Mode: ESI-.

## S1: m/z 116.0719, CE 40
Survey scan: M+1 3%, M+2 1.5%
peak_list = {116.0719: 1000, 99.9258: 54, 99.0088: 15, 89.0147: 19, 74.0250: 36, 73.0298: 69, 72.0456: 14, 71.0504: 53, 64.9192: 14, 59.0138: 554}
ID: The ion is C5H10NO2-. Retention time: 6.4 min.
Peak assignments: 116.0719 precursor; 74.0250 C2H4NO2- (C3H6 lost); 73.0298 C3H5O2- (C2H5N lost); 71.0504 C4H7O- (CH3NO lost); 59.0138 C2H3O2- (C3H7N lost)

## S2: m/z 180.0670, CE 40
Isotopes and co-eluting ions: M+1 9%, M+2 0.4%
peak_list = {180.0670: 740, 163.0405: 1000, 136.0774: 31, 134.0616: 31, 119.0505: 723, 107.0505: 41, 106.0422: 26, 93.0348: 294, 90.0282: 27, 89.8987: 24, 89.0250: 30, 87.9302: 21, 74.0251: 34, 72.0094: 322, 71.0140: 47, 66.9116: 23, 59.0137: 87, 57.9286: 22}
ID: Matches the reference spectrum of Tyrosine. Formula C9H11NO3, ion [M-H]-, structure NC(Cc1ccc(O)cc1)C(=O)O. Retention time: 8.4 min.
Peak assignments: 180.0670 precursor; 163.0405 C9H7O3- (NH3 lost); 136.0774 C8H10NO- (CO2 lost); 134.0616 C8H8NO- (CH2O2 lost); 119.0505 C8H7O- (CH3NO2 lost); 107.0505 C7H7O- (piece *Cc1ccc(O)cc1); 93.0348 C6H5O- (piece *c1ccc(O)cc1); 74.0251 C2H4NO2- glycinate; 72.0094 C2H2NO2-; 59.0137 C2H3O2- acetate or sugar cross-ring ion

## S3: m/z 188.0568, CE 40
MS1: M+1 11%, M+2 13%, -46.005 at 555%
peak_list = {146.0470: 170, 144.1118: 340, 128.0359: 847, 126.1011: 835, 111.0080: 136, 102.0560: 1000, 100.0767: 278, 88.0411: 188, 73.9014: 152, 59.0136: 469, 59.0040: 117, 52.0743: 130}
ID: The ion is C7H10NO5-. Retention time: 7.7 min.
Peak assignments: 146.0470 C5H8NO4- (C2H2O lost); 128.0359 C5H6NO3- (C2H4O2 lost); 111.0080 C5H3O3- (C2H7NO2 lost); 102.0560 C4H8NO2- (C3H2O3 lost); 100.0767 C5H10NO- (C2O4 lost); 88.0411 C3H6NO2-; 59.0136 C2H3O2-

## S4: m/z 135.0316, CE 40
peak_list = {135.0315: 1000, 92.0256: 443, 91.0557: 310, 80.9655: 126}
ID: The ion is C5H3N4O-. Retention time: 6.4 min.
Peak assignments: 135.0315 precursor; 92.0256 C4H2N3- (HNCO lost)

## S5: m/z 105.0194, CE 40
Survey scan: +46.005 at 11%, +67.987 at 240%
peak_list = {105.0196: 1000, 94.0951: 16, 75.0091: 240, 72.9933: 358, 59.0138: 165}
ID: The ion is C3H5O4-. Retention time: 8.0 min.
Peak assignments: 105.0196 precursor; 75.0091 C2H3O3- (CH2O lost); 72.9933 C2HO3- (CH4O lost); 59.0138 C2H3O2- (CH2O2 lost)

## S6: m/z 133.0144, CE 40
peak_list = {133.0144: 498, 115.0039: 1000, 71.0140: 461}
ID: The ion is C4H5O5-. Retention time: 7.9 min.
Peak assignments: 133.0144 precursor; 115.0039 C4H3O4- (H2O lost); 71.0140 C3H3O2- (CH2O3 lost)

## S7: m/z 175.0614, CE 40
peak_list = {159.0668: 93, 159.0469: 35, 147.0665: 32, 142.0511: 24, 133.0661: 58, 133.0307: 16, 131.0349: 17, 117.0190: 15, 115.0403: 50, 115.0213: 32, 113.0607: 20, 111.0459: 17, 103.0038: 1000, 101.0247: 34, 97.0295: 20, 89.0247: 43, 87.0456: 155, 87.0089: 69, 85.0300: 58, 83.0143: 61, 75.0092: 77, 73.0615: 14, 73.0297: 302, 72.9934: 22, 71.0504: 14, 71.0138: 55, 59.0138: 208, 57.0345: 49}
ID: The ion is C7H11O5-. Retention time: 8.0 min.
Peak assignments: 115.0403 C5H7O3- (C2H4O2 lost); 103.0038 C3H3O4- (C4H8O lost); 89.0247 C3H5O3- (C4H6O2 lost); 87.0456 C4H7O2- (C3H4O3 lost); 87.0089 C3H3O3- (C4H8O2 lost); 85.0300 C4H5O2- (C3H6O3 lost); 83.0143 C4H3O2- (C3H8O3 lost); 75.0092 C2H3O3-; 73.0297 C3H5O2-; 71.0138 C3H3O2-; 59.0138 C2H3O2-; 57.0345 C3H5O-

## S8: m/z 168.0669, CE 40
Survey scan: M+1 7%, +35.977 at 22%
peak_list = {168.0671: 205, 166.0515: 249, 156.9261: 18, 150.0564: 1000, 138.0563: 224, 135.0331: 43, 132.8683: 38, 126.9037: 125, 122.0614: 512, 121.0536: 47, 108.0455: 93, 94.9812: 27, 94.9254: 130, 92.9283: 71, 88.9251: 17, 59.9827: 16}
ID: [M-H]- of pyridoxine (C8H11NO3); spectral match. Cc1ncc(CO)c(CO)c1O. Retention time: 6.8 min.
Peak assignments: 168.0671 precursor; 150.0564 C8H8NO2- (H2O lost); 138.0563 C7H8NO2- (CH2O lost); 122.0614 C7H8NO- (CH2O2 lost); 108.0455 C6H6NO- (C2H4O2 lost)

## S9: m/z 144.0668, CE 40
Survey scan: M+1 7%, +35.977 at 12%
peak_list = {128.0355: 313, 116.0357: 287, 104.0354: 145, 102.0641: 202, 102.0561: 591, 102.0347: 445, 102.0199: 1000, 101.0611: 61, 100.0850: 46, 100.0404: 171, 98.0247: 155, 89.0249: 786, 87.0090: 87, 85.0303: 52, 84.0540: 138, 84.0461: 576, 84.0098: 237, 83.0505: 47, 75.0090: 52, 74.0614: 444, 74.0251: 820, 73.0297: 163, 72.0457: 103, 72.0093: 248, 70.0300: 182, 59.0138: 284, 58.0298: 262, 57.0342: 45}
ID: The ion is C6H10NO3-. Retention time: 8.2 min.
Peak assignments: 128.0355 C5H6NO3- (CH4 lost); 116.0357 C4H6NO3- (C2H4 lost); 104.0354 C3H6NO3- (C3H4 lost); 102.0561 C4H8NO2- (C2H2O lost); 102.0199 C3H4NO3- (C3H6 lost); 101.0611 C5H9O2- (HNCO lost); 100.0404 C4H6NO2- (C2H4O lost); 98.0247 C4H4NO2- (C2H6O lost); 89.0249 C3H5O3- (C3H5N lost); 87.0090 C3H3O3- (C3H7N lost); 85.0303 C4H5O2- (C2H5NO lost); 84.0461 C4H6NO- (C2H4O2 lost); 84.0098 C3H2NO2- (C3H8O lost); 83.0505 C5H7O- (CH3NO2 lost); 75.0090 C2H3O3- (C4H7N lost); 74.0614 C3H8NO- (C3H2O2 lost); 74.0251 C2H4NO2- (C4H6O lost); 73.0297 C3H5O2- (C3H5NO lost); 72.0457 C3H6NO- (C3H4O2 lost); 72.0093 C2H2NO2- (C4H8O lost); 70.0300 C3H4NO- (C3H6O2 lost); 59.0138 C2H3O2- (C4H7NO lost); 58.0298 C2H4NO- (C4H6O2 lost); 57.0342 C3H5O- (C3H5NO2 lost)

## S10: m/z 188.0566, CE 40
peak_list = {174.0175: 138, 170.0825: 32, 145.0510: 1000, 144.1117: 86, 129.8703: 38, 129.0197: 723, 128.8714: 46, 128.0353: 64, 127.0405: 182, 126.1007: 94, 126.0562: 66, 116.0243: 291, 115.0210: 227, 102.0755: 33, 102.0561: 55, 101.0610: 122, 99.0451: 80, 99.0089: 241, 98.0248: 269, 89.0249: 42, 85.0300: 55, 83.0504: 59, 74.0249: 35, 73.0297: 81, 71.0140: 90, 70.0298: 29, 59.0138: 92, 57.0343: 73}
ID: The ion is C7H10NO5-. Retention time: 8.1 min.
Peak assignments: 145.0510 C6H9O4- (HNCO lost); 129.0197 C5H5O4- (C2H5NO lost); 128.0353 C5H6NO3- (C2H4O2 lost); 127.0405 C6H7O3- (CH3NO2 lost); 126.0562 C6H8NO2- (CH2O3 lost); 102.0561 C4H8NO2- (C3H2O3 lost); 101.0610 C5H9O2- (C2HNO3 lost); 99.0451 C5H7O2- (C2H3NO3 lost); 99.0089 C4H3O3- (C3H7NO2 lost); 98.0248 C4H4NO2- (C3H6O3 lost); 89.0249 C3H5O3- (C4H5NO2 lost); 85.0300 C4H5O2-; 83.0504 C5H7O-; 73.0297 C3H5O2-; 71.0140 C3H3O2-; 59.0138 C2H3O2-; 57.0343 C3H5O-

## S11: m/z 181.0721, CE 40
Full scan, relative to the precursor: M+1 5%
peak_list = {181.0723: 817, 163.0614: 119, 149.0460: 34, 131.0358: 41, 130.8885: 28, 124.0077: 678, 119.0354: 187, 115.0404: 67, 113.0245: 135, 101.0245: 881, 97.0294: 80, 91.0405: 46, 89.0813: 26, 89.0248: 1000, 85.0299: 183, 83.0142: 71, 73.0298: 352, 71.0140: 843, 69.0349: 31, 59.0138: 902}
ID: [M-H]- of C6H14O6. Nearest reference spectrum Mannitol, OCC(O)C(O)C(O)C(O)CO; the fit is partial, so an isomer is as likely. Retention time: 8.8 min.
Peak assignments: 181.0723 precursor; 163.0614 C6H11O5- (H2O lost); 149.0460 C5H9O5- (CH4O lost); 131.0358 C5H7O4- (CH6O2 lost); 119.0354 C4H7O4- (C2H6O2 lost); 115.0404 C5H7O3- (CH6O3 lost); 113.0245 C5H5O3- (CH8O3 lost); 101.0245 C4H5O3- (C2H8O3 lost); 97.0294 C5H5O2- (CH8O4 lost); 89.0248 C3H5O3- (C3H8O3 lost); 85.0299 C4H5O2- (C2H8O4 lost); 83.0142 C4H3O2- (C2H10O4 lost); 73.0298 C3H5O2-; 71.0140 C3H3O2-; 69.0349 C4H5O-; 59.0138 C2H3O2-

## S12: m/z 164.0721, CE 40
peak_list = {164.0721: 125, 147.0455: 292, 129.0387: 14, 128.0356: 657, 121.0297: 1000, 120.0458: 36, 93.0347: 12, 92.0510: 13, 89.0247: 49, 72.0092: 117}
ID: Best structure, with high confidence: Phenylalanine, NC(Cc1ccccc1)C(=O)O (C9H11NO2, [M-H]-). Likely class: Carboxylic acids and derivatives. Retention time: 8.3 min.
Structure candidates for C9H11NO2 [M-H]-, most likely first: Phenylalanine, NC(Cc1ccccc1)C(=O)O 92%; other 8%
Peak assignments: 164.0721 precursor; 147.0455 C9H7O2- (NH3 lost); 121.0297 C7H5O2- (C2H5N lost); 72.0092 C2H2NO2- (C7H8 lost)

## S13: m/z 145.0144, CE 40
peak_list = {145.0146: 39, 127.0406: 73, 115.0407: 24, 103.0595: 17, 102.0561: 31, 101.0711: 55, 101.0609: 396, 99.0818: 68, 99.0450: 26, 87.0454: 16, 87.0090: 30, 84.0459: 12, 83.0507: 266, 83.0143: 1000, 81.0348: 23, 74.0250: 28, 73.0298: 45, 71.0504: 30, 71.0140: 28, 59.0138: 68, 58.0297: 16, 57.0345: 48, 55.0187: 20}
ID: The ion is C5H5O5-. Retention time: 8.1 min.
Peak assignments: 145.0146 precursor; 83.0143 C4H3O2- (CH2O3 lost); 73.0298 C3H5O2- (C2O3 lost); 59.0138 C2H3O2- (C3H2O3 lost); 57.0345 C3H5O- (C2O4 lost)

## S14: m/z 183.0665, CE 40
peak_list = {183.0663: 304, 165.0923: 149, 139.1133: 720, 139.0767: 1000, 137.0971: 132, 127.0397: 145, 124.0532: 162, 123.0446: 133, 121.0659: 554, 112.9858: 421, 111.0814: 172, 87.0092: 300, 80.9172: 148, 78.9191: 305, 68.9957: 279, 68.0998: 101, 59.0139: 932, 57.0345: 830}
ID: The ion is C9H11O4-. Retention time: 6.1 min.
Peak assignments: 183.0663 precursor; 139.0767 C8H11O2- (CO2 lost); 127.0397 C6H7O3- (C3H4O lost); 124.0532 C7H8O2-•; 123.0446 C7H7O2- (C2H4O2 lost); 121.0659 C8H9O- (CH2O3 lost); 111.0814 C7H11O- (C2O3 lost); 87.0092 C3H3O3- (C6H8O lost); 59.0139 C2H3O2-; 57.0345 C3H5O-

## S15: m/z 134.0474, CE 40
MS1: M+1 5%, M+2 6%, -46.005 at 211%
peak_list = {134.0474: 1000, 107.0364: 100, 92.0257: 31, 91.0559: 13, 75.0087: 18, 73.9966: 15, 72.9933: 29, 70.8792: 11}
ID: The ion is C5H4N5-. Retention time: 6.3 min.
Peak assignments: 134.0474 precursor; 107.0364 C4H3N4- (HCN lost); 92.0257 C4H2N3- (CH2N2 lost)

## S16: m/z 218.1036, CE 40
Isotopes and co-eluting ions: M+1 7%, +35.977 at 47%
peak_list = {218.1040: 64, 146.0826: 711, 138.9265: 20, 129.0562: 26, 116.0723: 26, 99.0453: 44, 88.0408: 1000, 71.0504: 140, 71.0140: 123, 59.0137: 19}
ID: Neutral formula C9H17NO5 ([M-H]-); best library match pantothenic acid, SMILES CC(C)(CO)C(O)C(=O)NCCC(=O)O. Retention time: 8.1 min.
Peak assignments: 218.1040 precursor; 146.0826 C6H12NO3- (piece *NC(=O)C(O)C(C)(C)CO); 129.0562 C6H9O3- (piece *C(=O)C(O)C(C)(C)CO); 116.0723 C5H10NO2-; 99.0453 C5H7O2-; 88.0408 C3H6NO2-; 71.0504 C4H7O- (piece *C(C)(C)CO); 71.0140 C3H3O2-; 59.0137 C2H3O2- acetate or sugar cross-ring ion

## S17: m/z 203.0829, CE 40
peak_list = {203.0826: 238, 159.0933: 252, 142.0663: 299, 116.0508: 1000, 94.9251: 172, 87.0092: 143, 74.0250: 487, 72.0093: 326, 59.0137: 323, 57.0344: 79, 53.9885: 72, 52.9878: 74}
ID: Tentative: Tryptophan (C11H12N2O2, [M-H]-), NC(Cc1c[nH]c2ccccc12)C(=O)O, or a close isomer. Retention time: 7.2 min.
Peak assignments: 203.0826 precursor; 159.0933 C10H11N2- (CO2 lost); 142.0663 C10H8N- (CH3NO2 lost); 116.0508 C8H6N- (C3H5NO2 lost); 74.0250 C2H4NO2-; 72.0093 C2H2NO2-

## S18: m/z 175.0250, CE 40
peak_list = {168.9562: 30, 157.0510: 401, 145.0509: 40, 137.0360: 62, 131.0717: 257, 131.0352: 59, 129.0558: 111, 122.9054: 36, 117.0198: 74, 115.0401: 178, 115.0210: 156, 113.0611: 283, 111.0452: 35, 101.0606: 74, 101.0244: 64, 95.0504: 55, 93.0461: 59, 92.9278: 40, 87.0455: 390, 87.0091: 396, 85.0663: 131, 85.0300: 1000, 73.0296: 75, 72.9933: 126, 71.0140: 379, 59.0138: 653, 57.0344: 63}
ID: The ion is C6H7O6-. Retention time: 8.3 min.
Peak assignments: 131.0352 C5H7O4- (CO2 lost); 117.0198 C4H5O4- (C2H2O2 lost); 101.0244 C4H5O3- (C2H2O3 lost); 87.0455 C4H7O2- (C2O4 lost); 87.0091 C3H3O3- (C3H4O3 lost); 85.0300 C4H5O2- (C2H2O4 lost); 73.0296 C3H5O2-; 72.9933 C2HO3-; 71.0140 C3H3O2-; 59.0138 C2H3O2-; 57.0344 C3H5O-

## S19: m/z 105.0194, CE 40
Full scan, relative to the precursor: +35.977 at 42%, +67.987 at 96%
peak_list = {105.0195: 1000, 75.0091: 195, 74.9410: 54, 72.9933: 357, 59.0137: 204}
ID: The ion is C3H5O4-. Retention time: 8.7 min.
Peak assignments: 105.0195 precursor; 75.0091 C2H3O3- (CH2O lost); 72.9933 C2HO3- (CH4O lost); 59.0137 C2H3O2- (CH2O2 lost)

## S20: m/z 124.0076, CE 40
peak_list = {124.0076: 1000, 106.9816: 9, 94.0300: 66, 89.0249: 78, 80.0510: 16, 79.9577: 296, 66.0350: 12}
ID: Best structure, with high confidence: Taurine, NCCS(=O)(=O)O (C2H7NO3S, [M-H]-). Retention time: 8.5 min.
Structure candidates for C2H7NO3S [M-H]-, most likely first: Taurine, NCCS(=O)(=O)O 97%; other 3%

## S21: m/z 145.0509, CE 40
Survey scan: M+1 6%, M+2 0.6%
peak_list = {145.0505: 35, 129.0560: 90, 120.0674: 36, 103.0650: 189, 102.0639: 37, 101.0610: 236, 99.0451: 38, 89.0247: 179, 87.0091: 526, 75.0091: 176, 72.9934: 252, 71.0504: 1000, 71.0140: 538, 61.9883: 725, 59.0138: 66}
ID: The ion is C6H9O4-. Retention time: 6.2 min.
Peak assignments: 145.0505 precursor; 101.0610 C5H9O2- (CO2 lost); 89.0247 C3H5O3- (C3H4O lost); 87.0091 C3H3O3- (C3H6O lost); 75.0091 C2H3O3- (C4H6O lost); 72.9934 C2HO3- (C4H8O lost); 71.0504 C4H7O- (C2H2O3 lost); 71.0140 C3H3O2- (C3H6O2 lost); 59.0138 C2H3O2- (C4H6O2 lost)

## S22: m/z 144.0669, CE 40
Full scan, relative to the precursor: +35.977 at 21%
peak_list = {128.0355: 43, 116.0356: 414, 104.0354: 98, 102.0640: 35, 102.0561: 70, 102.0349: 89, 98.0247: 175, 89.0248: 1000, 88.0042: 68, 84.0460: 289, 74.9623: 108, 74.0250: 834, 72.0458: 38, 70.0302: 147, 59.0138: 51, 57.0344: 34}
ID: The ion is C6H10NO3-. Retention time: 8.7 min.
Peak assignments: 128.0355 C5H6NO3- (CH4 lost); 116.0356 C4H6NO3- (C2H4 lost); 104.0354 C3H6NO3- (C3H4 lost); 102.0561 C4H8NO2- (C2H2O lost); 98.0247 C4H4NO2- (C2H6O lost); 89.0248 C3H5O3- (C3H5N lost); 88.0042 C2H2NO3- (C4H8 lost); 84.0460 C4H6NO- (C2H4O2 lost); 74.0250 C2H4NO2- (C4H6O lost); 70.0302 C3H4NO- (C3H6O2 lost); 59.0138 C2H3O2- (C4H7NO lost)

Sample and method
Organism or sample type: Mus musculus
Instrument: Thermo Q Exactive Plus Orbitrap
Study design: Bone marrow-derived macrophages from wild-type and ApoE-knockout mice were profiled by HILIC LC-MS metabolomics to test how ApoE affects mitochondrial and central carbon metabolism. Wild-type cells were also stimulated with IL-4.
Genotype: wild type
Treatment: untreated
Material: bone marrow-derived macrophages
Sample: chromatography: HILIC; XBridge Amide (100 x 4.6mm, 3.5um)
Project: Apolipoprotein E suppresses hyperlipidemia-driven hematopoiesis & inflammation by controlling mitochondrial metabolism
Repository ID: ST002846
